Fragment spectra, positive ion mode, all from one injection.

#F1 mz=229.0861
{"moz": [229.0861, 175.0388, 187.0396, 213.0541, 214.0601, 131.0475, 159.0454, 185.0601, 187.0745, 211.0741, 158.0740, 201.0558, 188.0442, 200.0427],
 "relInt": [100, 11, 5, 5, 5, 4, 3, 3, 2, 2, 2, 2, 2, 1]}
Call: Ion C14H13O3+, likely [M+H]+ of C14H12O3; structure open. Observed at 0.8 min.
Possible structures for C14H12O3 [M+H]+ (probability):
19% Seselin, CC1(C)C=Cc2c(ccc3ccc(=O)oc23)O1
11% Xanthyletin, CC1(C)C=Cc2cc3ccc(=O)oc3cc2O1
70% something else
Annotated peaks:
229.0861 C14H13O3+ (precursor)
213.0541 C13H9O3+ (loss of CH4)
211.0741 C14H11O2+ (loss of H2O)
201.0558 C12H9O3+ (loss of C2H4)
187.0745 C12H11O2+ (loss of C2H2O)
187.0396 C11H7O3+ (loss of C3H6)
185.0601 C12H9O2+ (loss of C2H4O)
175.0388 C10H7O3+ (loss of C4H6)
159.0454 C10H7O2+ (loss of C4H6O)

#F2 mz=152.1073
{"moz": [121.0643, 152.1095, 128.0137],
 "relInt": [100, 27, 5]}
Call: Ion formula C9H14NO+; adduct and structure open. Observed at 0.6 min.
Annotated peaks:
121.0643 C8H9O+ (loss of CH5N)

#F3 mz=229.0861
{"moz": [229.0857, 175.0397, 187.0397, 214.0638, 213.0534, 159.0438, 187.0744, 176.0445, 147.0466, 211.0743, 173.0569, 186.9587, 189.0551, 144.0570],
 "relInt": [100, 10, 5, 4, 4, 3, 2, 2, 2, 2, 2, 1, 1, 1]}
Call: Ion formula C14H13O3+; adduct and structure open. Observed at 0.9 min.
Annotated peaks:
229.0857 C14H13O3+ (precursor)
213.0534 C13H9O3+ (loss of CH4)
211.0743 C14H11O2+ (loss of H2O)
189.0551 C11H9O3+ (loss of C3H4)
187.0744 C12H11O2+ (loss of C2H2O)
187.0397 C11H7O3+ (loss of C3H6)
175.0397 C10H7O3+ (loss of C4H6)
159.0438 C10H7O2+ (loss of C4H6O)

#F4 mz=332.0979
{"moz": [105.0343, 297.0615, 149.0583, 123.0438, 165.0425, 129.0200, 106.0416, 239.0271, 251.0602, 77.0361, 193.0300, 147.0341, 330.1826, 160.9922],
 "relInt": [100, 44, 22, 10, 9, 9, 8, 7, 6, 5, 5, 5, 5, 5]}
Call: Ion C13H18NO9+, likely [M+NH4]+ of C13H14O9; structure open. Observed at 1.2 min.
Possible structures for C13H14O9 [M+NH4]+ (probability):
50% 2-benzoyloxy-3,4,5-trihydroxyhexanedioic acid, O=C(OC(C(=O)O)C(O)C(O)C(O)C(=O)O)c1ccccc1
4% O=C(OC(C(O)C(=O)O)C(O)C(O)C(=O)O)c1ccccc1 (in silico)
46% something else
Annotated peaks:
297.0615 C13H13O8+ (loss of H2O + NH3)
160.9922 CH5O9+
149.0583 C9H9O2+
123.0438 C7H7O2+
105.0343 C7H5O+

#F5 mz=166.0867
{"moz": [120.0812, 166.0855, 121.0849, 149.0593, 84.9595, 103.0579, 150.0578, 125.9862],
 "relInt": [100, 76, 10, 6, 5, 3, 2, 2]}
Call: Phenylalanine, NC(Cc1ccccc1)C(=O)O; C9H11NO2, [M+H]+. No standard was run. Likely class: Carboxylic acids and derivatives. Observed at 0.7 min.
Possible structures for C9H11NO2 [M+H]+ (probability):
93% Phenylalanine, NC(Cc1ccccc1)C(=O)O
7% something else
Annotated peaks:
166.0855 C9H12NO2+ (precursor)
149.0593 C9H9O2+ (loss of NH3)
120.0812 C8H10N+ phenylalanine immonium

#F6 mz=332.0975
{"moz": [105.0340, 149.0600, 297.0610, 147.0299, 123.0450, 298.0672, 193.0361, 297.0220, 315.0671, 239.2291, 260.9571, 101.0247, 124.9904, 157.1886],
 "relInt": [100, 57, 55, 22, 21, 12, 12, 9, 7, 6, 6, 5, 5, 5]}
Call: Ion C13H18NO9+, likely [M+NH4]+ of C13H14O9; structure open. Observed at 1.2 min.
Possible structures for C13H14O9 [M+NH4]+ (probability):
50% 2-benzoyloxy-3,4,5-trihydroxyhexanedioic acid, O=C(OC(C(=O)O)C(O)C(O)C(O)C(=O)O)c1ccccc1
4% O=C(OC(C(O)C(=O)O)C(O)C(O)C(=O)O)c1ccccc1 (in silico)
46% something else
Annotated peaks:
297.0610 C13H13O8+ (loss of H2O + NH3)
149.0600 C9H9O2+
147.0299 C5H7O5+
123.0450 C7H7O2+
105.0340 C7H5O+
101.0247 C4H5O3+

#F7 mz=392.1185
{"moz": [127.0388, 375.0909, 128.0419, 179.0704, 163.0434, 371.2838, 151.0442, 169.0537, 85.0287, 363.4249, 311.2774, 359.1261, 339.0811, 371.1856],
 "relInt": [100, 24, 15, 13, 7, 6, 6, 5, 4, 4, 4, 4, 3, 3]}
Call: Ion C15H22NO11+, likely [M+NH4]+ of C15H18O11; structure open. Observed at 1.0 min.
Possible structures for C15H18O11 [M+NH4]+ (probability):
18% O=C(O)CC(=O)OCC1OC(Oc2cc(O)cc(O)c2)C(O)C(O)C1O (in silico)
82% something else
Annotated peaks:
375.0909 C15H19O11+ (loss of NH3)
179.0704 C10H11O3+
127.0388 C6H7O3+
85.0287 C4H5O2+

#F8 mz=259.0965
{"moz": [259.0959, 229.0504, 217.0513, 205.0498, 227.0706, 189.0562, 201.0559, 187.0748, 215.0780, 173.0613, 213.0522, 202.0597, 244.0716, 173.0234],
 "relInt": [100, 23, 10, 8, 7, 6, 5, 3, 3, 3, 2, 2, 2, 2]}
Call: Ion formula C15H15O4+; adduct and structure open. Observed at 0.4 min.
Annotated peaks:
259.0959 C15H15O4+ (precursor)
229.0504 C13H9O4+ (loss of C2H6)
227.0706 C14H11O3+ (loss of CH4O)
217.0513 C12H9O4+ (loss of C3H6)
205.0498 C11H9O4+ (loss of C4H6)
201.0559 C12H9O3+ (loss of C3H6O)
189.0562 C11H9O3+ (loss of C4H6O)
187.0748 C12H11O2+ (loss of C3H4O2)

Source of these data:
Organism: Citrus sinensis
MS platform: maXis 4G
Preparation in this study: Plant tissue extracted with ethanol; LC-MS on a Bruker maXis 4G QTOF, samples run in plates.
Health: Survivor
Genotype: rootstock: Swingle
Strain: Hamlin
Material: Budwood
Hlb disease rating: 1
Data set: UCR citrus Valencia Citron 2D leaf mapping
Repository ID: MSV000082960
